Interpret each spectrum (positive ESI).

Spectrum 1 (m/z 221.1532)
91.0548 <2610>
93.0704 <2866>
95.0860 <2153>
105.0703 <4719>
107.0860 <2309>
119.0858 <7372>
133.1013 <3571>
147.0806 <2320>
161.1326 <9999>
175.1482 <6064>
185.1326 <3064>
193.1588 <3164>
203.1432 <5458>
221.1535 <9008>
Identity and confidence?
The ion is C14H21O2+. Confidence 1.00. RT = 356 s.
Annotated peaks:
  91.0548 = C7H7+
  93.0704 = C7H9+
  95.0860 = C7H11+
  105.0703 = C8H9+
  107.0860 = C8H11+
  119.0858 = C9H11+
  133.1013 = C10H13+
  147.0806 = C10H11O+
  161.1326 = C12H17+
  175.1482 = C13H19+
  185.1326 = C14H17+
  193.1588 = C13H21O+
  203.1432 = C14H19O+
  221.1535 = C14H21O2+ precursor

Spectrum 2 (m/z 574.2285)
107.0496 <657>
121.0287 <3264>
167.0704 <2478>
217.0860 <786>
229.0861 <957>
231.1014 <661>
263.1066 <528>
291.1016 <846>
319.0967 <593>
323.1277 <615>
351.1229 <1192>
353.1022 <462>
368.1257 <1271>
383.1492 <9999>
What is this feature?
Likely formula C29H32O11 ([M+NH4]+, ion C29H36NO11+). Confidence 0.98. RT = 331 s.
Annotated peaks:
  107.0496 = C7H7O+
  121.0287 = C7H5O2+
  167.0704 = C9H11O3+
  217.0860 = C13H13O3+
  229.0861 = C14H13O3+
  231.1014 = C14H15O3+
  263.1066 = C18H15O2+
  291.1016 = C19H15O3+
  319.0967 = C20H15O4+
  323.1277 = C20H19O4+
  351.1229 = C21H19O5+
  353.1022 = C20H17O6+
  368.1257 = C21H20O6+•
  383.1492 = C22H23O6+
Structure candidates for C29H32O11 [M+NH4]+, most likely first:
  SP(8-8)S, COc1cc(C(O)C2COC(c3cc(OC)c(O)c(OC)c3)C2COC(=O)c2ccc(O)cc2)cc(OC)c1O: 25%
  not listed: 75%

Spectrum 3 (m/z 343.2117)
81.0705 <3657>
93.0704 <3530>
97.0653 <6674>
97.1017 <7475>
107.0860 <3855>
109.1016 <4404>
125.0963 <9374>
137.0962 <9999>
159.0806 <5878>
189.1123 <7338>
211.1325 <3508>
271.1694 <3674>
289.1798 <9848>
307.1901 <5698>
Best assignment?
The ion is C18H31O6+. Confidence 0.99. RT = 343 s.
Annotated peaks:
  81.0705 = C6H9+
  93.0704 = C7H9+
  97.0653 = C6H9O+
  97.1017 = C7H13+
  107.0860 = C8H11+
  109.1016 = C8H13+
  125.0963 = C8H13O+
  137.0962 = C9H13O+
  159.0806 = C11H11O+
  189.1123 = C9H17O4+
  211.1325 = C12H19O3+
  271.1694 = C18H23O2+
  289.1798 = C18H25O3+
  307.1901 = C18H27O4+

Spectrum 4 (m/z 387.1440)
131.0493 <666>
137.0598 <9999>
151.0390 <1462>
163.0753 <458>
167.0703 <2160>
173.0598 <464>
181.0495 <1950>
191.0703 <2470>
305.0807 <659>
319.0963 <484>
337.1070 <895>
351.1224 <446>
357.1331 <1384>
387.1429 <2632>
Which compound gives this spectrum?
The ion is C21H23O7+. Confidence 1.00. RT = 352 s.
Annotated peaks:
  131.0493 = C9H7O+
  137.0598 = C8H9O2+
  151.0390 = C8H7O3+
  163.0753 = C10H11O2+
  167.0703 = C9H11O3+
  173.0598 = C11H9O2+
  181.0495 = C9H9O4+
  191.0703 = C11H11O3+
  305.0807 = C19H13O4+
  319.0963 = C20H15O4+
  337.1070 = C20H17O5+
  351.1224 = C21H19O5+
  357.1331 = C20H21O6+
  387.1429 = C21H23O7+ precursor

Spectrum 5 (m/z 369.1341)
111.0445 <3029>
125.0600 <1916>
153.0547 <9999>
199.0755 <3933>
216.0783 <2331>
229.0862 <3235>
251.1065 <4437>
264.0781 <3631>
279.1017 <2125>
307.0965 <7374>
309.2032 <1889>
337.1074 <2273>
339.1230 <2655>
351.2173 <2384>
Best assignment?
The ion is C21H21O6+. Confidence 0.99. RT = 337 s.
Annotated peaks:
  111.0445 = C6H7O2+
  125.0600 = C7H9O2+
  153.0547 = C8H9O3+
  199.0755 = C13H11O2+
  216.0783 = C13H12O3+•
  229.0862 = C14H13O3+
  251.1065 = C17H15O2+
  264.0781 = C17H12O3+•
  279.1017 = C18H15O3+
  307.0965 = C19H15O4+
  337.1074 = C20H17O5+
  339.1230 = C20H19O5+

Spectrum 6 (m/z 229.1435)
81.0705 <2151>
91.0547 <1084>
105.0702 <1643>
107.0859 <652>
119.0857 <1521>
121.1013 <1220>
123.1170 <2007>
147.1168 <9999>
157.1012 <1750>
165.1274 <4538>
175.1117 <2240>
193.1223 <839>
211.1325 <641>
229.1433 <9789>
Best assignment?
Tentative: FA 12:2;O2 (C12H20O4, [M+H]+). RT = 349 s.
Annotated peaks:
  81.0705 = C6H9+
  91.0547 = C7H7+
  105.0702 = C8H9+
  107.0859 = C8H11+
  119.0857 = C9H11+
  121.1013 = C9H13+
  123.1170 = C9H15+
  147.1168 = C11H15+
  157.1012 = C12H13+
  165.1274 = C11H17O+
  175.1117 = C12H15O+
  193.1223 = C12H17O2+
  229.1433 = C12H21O4+ precursor

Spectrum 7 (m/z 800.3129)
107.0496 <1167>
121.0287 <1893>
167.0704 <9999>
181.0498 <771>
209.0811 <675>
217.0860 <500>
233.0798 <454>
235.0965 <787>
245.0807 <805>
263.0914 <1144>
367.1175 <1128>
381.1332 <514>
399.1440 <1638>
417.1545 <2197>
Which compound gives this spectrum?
Likely formula C40H46O16 ([M+NH4]+, ion C40H50NO16+). Confidence 0.92. RT = 350 s.
Annotated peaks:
  107.0496 = C7H7O+
  121.0287 = C7H5O2+
  167.0704 = C9H11O3+
  181.0498 = C9H9O4+
  209.0811 = C11H13O4+
  217.0860 = C13H13O3+
  235.0965 = C13H15O4+
  245.0807 = C14H13O4+
  263.0914 = C14H15O5+
  367.1175 = C21H19O6+
  381.1332 = C22H21O6+
  399.1440 = C22H23O7+
  417.1545 = C22H25O8+
Structure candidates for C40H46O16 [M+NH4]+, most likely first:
  G b S r S acetate, COc1cc(C(OC(C)=O)C(COC(C)=O)Oc2c(OC)cc(C3OCC4C(c5cc(OC)c(OC(C)=O)c(OC)c5)OCC34)cc2OC)ccc1OC(C)=O: 15%
  COc1cc(C2OCC3C(c4cc(OC)c(OC(COC(C)=O)C(OC(C)=O)c5cc(OC)c(OC(C)=O)c(OC)c5)c(OC)c4)OCC23)ccc1OC(C)=O (in silico): 3%
  not listed: 82%

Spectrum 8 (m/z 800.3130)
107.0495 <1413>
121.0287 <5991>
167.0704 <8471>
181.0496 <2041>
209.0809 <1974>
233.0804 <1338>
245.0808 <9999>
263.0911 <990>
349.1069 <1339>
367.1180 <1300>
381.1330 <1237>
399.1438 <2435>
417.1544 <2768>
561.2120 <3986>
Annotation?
Likely formula C40H46O16 ([M+NH4]+, ion C40H50NO16+). Confidence 0.91. RT = 345 s.
Annotated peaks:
  107.0495 = C7H7O+
  121.0287 = C7H5O2+
  167.0704 = C9H11O3+
  181.0496 = C9H9O4+
  209.0809 = C11H13O4+
  233.0804 = C13H13O4+
  245.0808 = C14H13O4+
  263.0911 = C14H15O5+
  349.1069 = C21H17O5+
  367.1180 = C21H19O6+
  381.1330 = C22H21O6+
  399.1438 = C22H23O7+
  417.1544 = C22H25O8+
  561.2120 = C32H33O9+
Structure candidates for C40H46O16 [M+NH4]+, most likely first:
  G b S r S acetate, COc1cc(C(OC(C)=O)C(COC(C)=O)Oc2c(OC)cc(C3OCC4C(c5cc(OC)c(OC(C)=O)c(OC)c5)OCC34)cc2OC)ccc1OC(C)=O: 15%
  COc1cc(C2OCC3C(c4cc(OC)c(OC(COC(C)=O)C(OC(C)=O)c5cc(OC)c(OC(C)=O)c(OC)c5)c(OC)c4)OCC23)ccc1OC(C)=O (in silico): 3%
  not listed: 82%

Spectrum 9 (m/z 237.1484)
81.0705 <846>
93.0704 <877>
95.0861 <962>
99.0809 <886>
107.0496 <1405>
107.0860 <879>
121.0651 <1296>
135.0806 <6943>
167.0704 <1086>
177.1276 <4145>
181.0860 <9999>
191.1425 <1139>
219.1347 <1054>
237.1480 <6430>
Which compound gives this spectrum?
The ion is C14H21O3+. Confidence 0.99. RT = 342 s.
Annotated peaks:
  81.0705 = C6H9+
  93.0704 = C7H9+
  95.0861 = C7H11+
  99.0809 = C6H11O+
  107.0496 = C7H7O+
  107.0860 = C8H11+
  121.0651 = C8H9O+
  135.0806 = C9H11O+
  167.0704 = C9H11O3+
  177.1276 = C12H17O+
  181.0860 = C10H13O3+
  191.1425 = C13H19O+
  237.1480 = C14H21O3+ precursor

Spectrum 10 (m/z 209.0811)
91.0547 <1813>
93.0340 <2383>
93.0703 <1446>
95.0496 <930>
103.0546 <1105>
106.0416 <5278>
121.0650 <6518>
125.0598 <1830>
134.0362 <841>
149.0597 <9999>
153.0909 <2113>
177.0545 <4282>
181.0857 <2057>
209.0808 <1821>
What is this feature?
The ion is C11H13O4+. Confidence 1.00. RT = 344 s.
Annotated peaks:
  91.0547 = C7H7+
  93.0340 = C6H5O+
  93.0703 = C7H9+
  95.0496 = C6H7O+
  103.0546 = C8H7+
  106.0416 = C7H6O+•
  121.0650 = C8H9O+
  125.0598 = C7H9O2+
  149.0597 = C9H9O2+
  153.0909 = C9H13O2+
  177.0545 = C10H9O3+
  181.0857 = C10H13O3+
  209.0808 = C11H13O4+ precursor

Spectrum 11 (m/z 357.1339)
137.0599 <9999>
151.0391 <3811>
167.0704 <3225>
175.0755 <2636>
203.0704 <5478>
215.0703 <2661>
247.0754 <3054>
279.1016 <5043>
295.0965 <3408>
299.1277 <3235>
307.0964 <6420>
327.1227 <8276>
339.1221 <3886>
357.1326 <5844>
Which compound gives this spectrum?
The ion is C20H21O6+. Confidence 1.00. RT = 354 s.
Annotated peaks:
  137.0599 = C8H9O2+
  151.0391 = C8H7O3+
  167.0704 = C9H11O3+
  175.0755 = C11H11O2+
  203.0704 = C12H11O3+
  215.0703 = C13H11O3+
  247.0754 = C17H11O2+
  279.1016 = C18H15O3+
  295.0965 = C18H15O4+
  299.1277 = C18H19O4+
  307.0964 = C19H15O4+
  327.1227 = C19H19O5+
  339.1221 = C20H19O5+
  357.1326 = C20H21O6+ precursor

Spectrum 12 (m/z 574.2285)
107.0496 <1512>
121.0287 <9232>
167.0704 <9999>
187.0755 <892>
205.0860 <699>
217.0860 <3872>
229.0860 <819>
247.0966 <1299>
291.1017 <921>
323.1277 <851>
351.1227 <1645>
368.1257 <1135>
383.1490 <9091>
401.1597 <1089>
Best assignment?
Likely formula C29H32O11 ([M+NH4]+, ion C29H36NO11+). Confidence 0.98. RT = 348 s.
Annotated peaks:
  107.0496 = C7H7O+
  121.0287 = C7H5O2+
  167.0704 = C9H11O3+
  187.0755 = C12H11O2+
  205.0860 = C12H13O3+
  217.0860 = C13H13O3+
  229.0860 = C14H13O3+
  247.0966 = C14H15O4+
  291.1017 = C19H15O3+
  323.1277 = C20H19O4+
  351.1227 = C21H19O5+
  368.1257 = C21H20O6+•
  383.1490 = C22H23O6+
  401.1597 = C22H25O7+
Structure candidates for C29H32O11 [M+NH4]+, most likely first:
  SP(8-8)S, COc1cc(C(O)C2COC(c3cc(OC)c(O)c(OC)c3)C2COC(=O)c2ccc(O)cc2)cc(OC)c1O: 25%
  not listed: 75%

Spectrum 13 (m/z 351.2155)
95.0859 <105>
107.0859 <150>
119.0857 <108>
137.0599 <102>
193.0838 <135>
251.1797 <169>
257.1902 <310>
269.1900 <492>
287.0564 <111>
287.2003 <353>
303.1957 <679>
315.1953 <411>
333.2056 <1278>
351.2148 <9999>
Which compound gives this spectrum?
No annotation. RT = 347 s

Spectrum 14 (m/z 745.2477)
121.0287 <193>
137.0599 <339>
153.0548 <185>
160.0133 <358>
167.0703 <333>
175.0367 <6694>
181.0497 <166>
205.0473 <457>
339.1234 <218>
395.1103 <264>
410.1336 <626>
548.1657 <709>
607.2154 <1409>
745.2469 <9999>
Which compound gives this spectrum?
Likely formula C38H42O14 ([M+Na]+, ion C38H42NaO14+). This ion alone may not settle the call. Confidence 0.91. RT = 356 s.
Annotated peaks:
  137.0599 = C8H9O2+
  167.0703 = C9H11O3+
  175.0367 = C8H8NaO3+
  205.0473 = C9H10NaO4+
  548.1657 = C28H29NaO10+•
  607.2154 = C31H36NaO11+
  745.2469 = C38H42NaO14+ precursor

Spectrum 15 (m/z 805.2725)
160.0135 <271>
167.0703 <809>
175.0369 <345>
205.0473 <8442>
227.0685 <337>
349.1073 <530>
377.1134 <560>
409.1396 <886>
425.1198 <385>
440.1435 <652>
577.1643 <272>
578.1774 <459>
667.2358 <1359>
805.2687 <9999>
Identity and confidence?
Unassigned. RT = 348 s

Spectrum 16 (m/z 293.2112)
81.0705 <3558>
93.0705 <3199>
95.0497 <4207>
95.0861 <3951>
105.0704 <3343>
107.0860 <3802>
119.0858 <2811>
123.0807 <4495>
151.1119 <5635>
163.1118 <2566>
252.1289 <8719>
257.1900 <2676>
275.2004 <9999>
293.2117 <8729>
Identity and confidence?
The ion is C18H29O3+. Confidence 0.93. RT = 347 s.
Annotated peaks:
  81.0705 = C6H9+
  93.0705 = C7H9+
  95.0497 = C6H7O+
  95.0861 = C7H11+
  105.0704 = C8H9+
  107.0860 = C8H11+
  119.0858 = C9H11+
  123.0807 = C8H11O+
  151.1119 = C10H15O+
  163.1118 = C11H15O+
  257.1900 = C18H25O+
  275.2004 = C18H27O2+
  293.2117 = C18H29O3+ precursor

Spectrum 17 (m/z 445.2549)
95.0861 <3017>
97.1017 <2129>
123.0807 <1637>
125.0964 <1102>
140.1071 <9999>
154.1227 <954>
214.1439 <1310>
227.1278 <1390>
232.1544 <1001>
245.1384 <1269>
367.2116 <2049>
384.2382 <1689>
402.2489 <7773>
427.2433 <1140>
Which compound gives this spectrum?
Likely formula C21H36N2O8 ([M+H]+, ion C21H37N2O8+). Confidence 0.93. RT = 337 s.
Annotated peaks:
  95.0861 = C7H11+
  97.1017 = C7H13+
  123.0807 = C8H11O+
  125.0964 = C8H13O+
  140.1071 = C8H14NO+
  154.1227 = C9H16NO+
  214.1439 = C11H20NO3+
  227.1278 = C12H19O4+
  232.1544 = C11H22NO4+
  245.1384 = C12H21O5+
  367.2116 = C20H31O6+
  384.2382 = C20H34NO6+
  402.2489 = C20H36NO7+
  427.2433 = C21H35N2O7+

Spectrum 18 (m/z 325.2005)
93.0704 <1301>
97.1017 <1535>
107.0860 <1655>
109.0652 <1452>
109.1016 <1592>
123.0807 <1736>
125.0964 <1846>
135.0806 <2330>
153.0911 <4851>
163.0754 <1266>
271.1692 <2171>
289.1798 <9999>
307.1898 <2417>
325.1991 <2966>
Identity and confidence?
The ion is C18H29O5+. Confidence 1.00. RT = 338 s.
Annotated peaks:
  93.0704 = C7H9+
  97.1017 = C7H13+
  107.0860 = C8H11+
  109.0652 = C7H9O+
  109.1016 = C8H13+
  123.0807 = C8H11O+
  125.0964 = C8H13O+
  135.0806 = C9H11O+
  153.0911 = C9H13O2+
  163.0754 = C10H11O2+
  271.1692 = C18H23O2+
  289.1798 = C18H25O3+
  325.1991 = C18H29O5+ precursor

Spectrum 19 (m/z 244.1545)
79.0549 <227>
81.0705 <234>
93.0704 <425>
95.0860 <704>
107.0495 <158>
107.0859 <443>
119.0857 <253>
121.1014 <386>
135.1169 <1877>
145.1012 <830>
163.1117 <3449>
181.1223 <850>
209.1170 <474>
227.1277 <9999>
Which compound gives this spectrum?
The ion is C12H22NO4+. Confidence 1.00. RT = 335 s.
Annotated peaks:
  93.0704 = C7H9+
  95.0860 = C7H11+
  107.0859 = C8H11+
  135.1169 = C10H15+
  145.1012 = C11H13+
  163.1117 = C11H15O+
  181.1223 = C11H17O2+
  209.1170 = C12H17O3+
  227.1277 = C12H19O4+

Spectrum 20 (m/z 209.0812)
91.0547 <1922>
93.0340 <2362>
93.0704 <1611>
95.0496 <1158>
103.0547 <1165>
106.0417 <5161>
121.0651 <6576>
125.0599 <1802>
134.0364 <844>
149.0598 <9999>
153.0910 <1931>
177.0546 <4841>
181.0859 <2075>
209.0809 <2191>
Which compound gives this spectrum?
The ion is C11H13O4+. Confidence 1.00. RT = 356 s.
Annotated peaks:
  91.0547 = C7H7+
  93.0340 = C6H5O+
  93.0704 = C7H9+
  95.0496 = C6H7O+
  103.0547 = C8H7+
  106.0417 = C7H6O+•
  121.0651 = C8H9O+
  125.0599 = C7H9O2+
  149.0598 = C9H9O2+
  153.0910 = C9H13O2+
  177.0546 = C10H9O3+
  181.0859 = C10H13O3+
  209.0809 = C11H13O4+ precursor

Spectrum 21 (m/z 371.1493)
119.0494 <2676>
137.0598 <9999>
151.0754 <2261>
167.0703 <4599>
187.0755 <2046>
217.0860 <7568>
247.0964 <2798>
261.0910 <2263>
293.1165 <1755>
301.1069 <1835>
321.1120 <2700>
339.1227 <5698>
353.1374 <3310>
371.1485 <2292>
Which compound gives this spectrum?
The ion is C21H23O6+. Confidence 0.99. RT = 351 s.
Annotated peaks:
  119.0494 = C8H7O+
  137.0598 = C8H9O2+
  151.0754 = C9H11O2+
  167.0703 = C9H11O3+
  187.0755 = C12H11O2+
  217.0860 = C13H13O3+
  247.0964 = C14H15O4+
  261.0910 = C18H13O2+
  301.1069 = C17H17O5+
  321.1120 = C20H17O4+
  339.1227 = C20H19O5+
  371.1485 = C21H23O6+ precursor

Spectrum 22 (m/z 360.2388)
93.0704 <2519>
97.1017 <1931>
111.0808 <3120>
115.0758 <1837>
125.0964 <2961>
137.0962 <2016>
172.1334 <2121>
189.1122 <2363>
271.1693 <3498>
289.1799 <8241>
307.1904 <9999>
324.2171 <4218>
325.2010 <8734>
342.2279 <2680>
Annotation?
The ion is C18H34NO6+. Confidence 0.98. RT = 353 s.
Annotated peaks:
  93.0704 = C7H9+
  97.1017 = C7H13+
  111.0808 = C7H11O+
  115.0758 = C6H11O2+
  125.0964 = C8H13O+
  137.0962 = C9H13O+
  172.1334 = C9H18NO2+
  189.1122 = C9H17O4+
  271.1693 = C18H23O2+
  289.1799 = C18H25O3+
  307.1904 = C18H27O4+
  324.2171 = C18H30NO4+
  325.2010 = C18H29O5+
  342.2279 = C18H32NO5+

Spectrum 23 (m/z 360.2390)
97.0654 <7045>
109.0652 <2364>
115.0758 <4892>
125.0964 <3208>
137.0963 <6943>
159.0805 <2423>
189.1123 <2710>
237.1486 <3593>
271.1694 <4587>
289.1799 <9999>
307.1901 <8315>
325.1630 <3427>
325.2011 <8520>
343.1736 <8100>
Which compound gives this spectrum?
Likely formula C18H30O6 ([M+NH4]+, ion C18H34NO6+). Confidence 0.94. RT = 342 s.
Annotated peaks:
  97.0654 = C6H9O+
  109.0652 = C7H9O+
  115.0758 = C6H11O2+
  125.0964 = C8H13O+
  137.0963 = C9H13O+
  159.0805 = C11H11O+
  189.1123 = C9H17O4+
  271.1694 = C18H23O2+
  289.1799 = C18H25O3+
  307.1901 = C18H27O4+
  325.2011 = C18H29O5+

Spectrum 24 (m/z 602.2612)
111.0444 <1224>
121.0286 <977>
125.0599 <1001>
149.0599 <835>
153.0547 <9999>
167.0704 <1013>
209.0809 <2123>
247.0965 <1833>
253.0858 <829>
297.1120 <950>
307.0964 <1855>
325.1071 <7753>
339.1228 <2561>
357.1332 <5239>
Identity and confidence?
Likely formula C31H36O11 ([M+NH4]+, ion C31H40NO11+). Confidence 0.99. RT = 336 s.
Annotated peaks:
  111.0444 = C6H7O2+
  121.0286 = C7H5O2+
  125.0599 = C7H9O2+
  149.0599 = C9H9O2+
  153.0547 = C8H9O3+
  167.0704 = C9H11O3+
  209.0809 = C11H13O4+
  247.0965 = C14H15O4+
  253.0858 = C16H13O3+
  297.1120 = C18H17O4+
  307.0964 = C19H15O4+
  325.1071 = C19H17O5+
  339.1228 = C20H19O5+
  357.1332 = C20H21O6+
Structure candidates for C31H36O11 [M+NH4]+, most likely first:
  buddlenol B, COc1cc(C(O)C(CO)Oc2c(OC)cc(C3Oc4c(OC)cc(C=CCO)cc4C3CO)cc2OC)ccc1O: 19%
  COC1=CC2(C=C(OC)C1=O)C(CO)C(c1ccc(O)c(OC)c1)OC2C(CO)Oc1ccc(C=CCO)cc1OC: 4%
  Hedyotol C, COc1cc(C(O)C(CO)Oc2c(OC)cc(C3OCC4C(c5ccc(O)c(OC)c5)OCC34)cc2OC)ccc1O: 4%
  not listed: 73%

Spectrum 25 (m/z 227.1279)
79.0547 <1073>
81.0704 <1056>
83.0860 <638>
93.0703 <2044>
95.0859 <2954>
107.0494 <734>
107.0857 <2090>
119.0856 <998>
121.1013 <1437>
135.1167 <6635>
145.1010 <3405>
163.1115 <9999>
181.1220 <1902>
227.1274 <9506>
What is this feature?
The ion is C12H19O4+. Confidence 1.00. RT = 333 s.
Annotated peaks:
  79.0547 = C6H7+
  81.0704 = C6H9+
  83.0860 = C6H11+
  93.0703 = C7H9+
  95.0859 = C7H11+
  107.0494 = C7H7O+
  107.0857 = C8H11+
  119.0856 = C9H11+
  121.1013 = C9H13+
  135.1167 = C10H15+
  145.1010 = C11H13+
  163.1115 = C11H15O+
  181.1220 = C11H17O2+
  227.1274 = C12H19O4+ precursor

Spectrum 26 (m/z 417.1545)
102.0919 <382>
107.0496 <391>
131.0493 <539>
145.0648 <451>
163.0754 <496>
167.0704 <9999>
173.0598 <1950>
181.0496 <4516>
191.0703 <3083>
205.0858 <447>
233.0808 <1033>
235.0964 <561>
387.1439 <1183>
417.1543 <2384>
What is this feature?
The ion is C22H25O8+. Class: Furanoid lignans. Confidence 1.00. RT = 350 s.
Annotated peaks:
  131.0493 = C9H7O+
  145.0648 = C10H9O+
  163.0754 = C10H11O2+
  167.0704 = C9H11O3+
  173.0598 = C11H9O2+
  181.0496 = C9H9O4+
  191.0703 = C11H11O3+
  205.0858 = C12H13O3+
  233.0808 = C13H13O4+
  235.0964 = C13H15O4+
  387.1439 = C21H23O7+
  417.1543 = C22H25O8+ precursor

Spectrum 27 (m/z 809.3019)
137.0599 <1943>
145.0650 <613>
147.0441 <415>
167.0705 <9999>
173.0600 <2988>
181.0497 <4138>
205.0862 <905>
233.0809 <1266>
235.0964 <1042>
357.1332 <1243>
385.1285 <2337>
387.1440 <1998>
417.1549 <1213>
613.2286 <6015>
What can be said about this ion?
Likely formula C42H48O16 ([M+H]+, ion C42H49O16+). Confidence 0.94. RT = 341 s.
Annotated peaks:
  137.0599 = C8H9O2+
  145.0650 = C10H9O+
  147.0441 = C9H7O2+
  167.0705 = C9H11O3+
  173.0600 = C11H9O2+
  181.0497 = C9H9O4+
  205.0862 = C12H13O3+
  233.0809 = C13H13O4+
  235.0964 = C13H15O4+
  357.1332 = C20H21O6+
  385.1285 = C21H21O7+
  387.1440 = C21H23O7+
  417.1549 = C22H25O8+
  613.2286 = C32H37O12+

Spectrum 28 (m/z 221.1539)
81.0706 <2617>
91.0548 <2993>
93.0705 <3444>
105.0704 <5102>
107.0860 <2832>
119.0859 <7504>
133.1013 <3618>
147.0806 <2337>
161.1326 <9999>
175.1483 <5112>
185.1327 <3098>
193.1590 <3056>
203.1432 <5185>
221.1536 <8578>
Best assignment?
The ion is C14H21O2+. Confidence 1.00. RT = 333 s.
Annotated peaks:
  81.0706 = C6H9+
  91.0548 = C7H7+
  93.0705 = C7H9+
  105.0704 = C8H9+
  107.0860 = C8H11+
  119.0859 = C9H11+
  133.1013 = C10H13+
  147.0806 = C10H11O+
  161.1326 = C12H17+
  175.1483 = C13H19+
  185.1327 = C14H17+
  193.1590 = C13H21O+
  203.1432 = C14H19O+
  221.1536 = C14H21O2+ precursor

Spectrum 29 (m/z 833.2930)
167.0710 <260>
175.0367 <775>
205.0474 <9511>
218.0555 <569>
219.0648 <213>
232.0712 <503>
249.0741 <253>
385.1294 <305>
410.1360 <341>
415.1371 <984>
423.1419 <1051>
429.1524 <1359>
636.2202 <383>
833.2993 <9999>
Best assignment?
No annotation. RT = 343 s

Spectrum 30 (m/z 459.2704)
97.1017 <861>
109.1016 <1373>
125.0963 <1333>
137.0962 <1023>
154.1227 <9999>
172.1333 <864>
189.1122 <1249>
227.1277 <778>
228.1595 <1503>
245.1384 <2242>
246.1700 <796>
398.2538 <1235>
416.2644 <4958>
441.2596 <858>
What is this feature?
Likely formula C22H38N2O8 ([M+H]+, ion C22H39N2O8+). Confidence 0.91. RT = 354 s.
Annotated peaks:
  97.1017 = C7H13+
  109.1016 = C8H13+
  125.0963 = C8H13O+
  137.0962 = C9H13O+
  154.1227 = C9H16NO+
  172.1333 = C9H18NO2+
  189.1122 = C9H17O4+
  227.1277 = C12H19O4+
  228.1595 = C12H22NO3+
  245.1384 = C12H21O5+
  246.1700 = C12H24NO4+
  398.2538 = C21H36NO6+
  416.2644 = C21H38NO7+
  441.2596 = C22H37N2O7+

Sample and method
Source: Mus musculus
Acquired on: Q Exactive
Study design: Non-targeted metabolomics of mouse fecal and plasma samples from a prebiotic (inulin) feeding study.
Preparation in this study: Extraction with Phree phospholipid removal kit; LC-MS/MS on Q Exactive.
Treatment: inulin prebiotic
Extract: Phree phospholipid removal kit
Study: Plasma and Fecal Samples
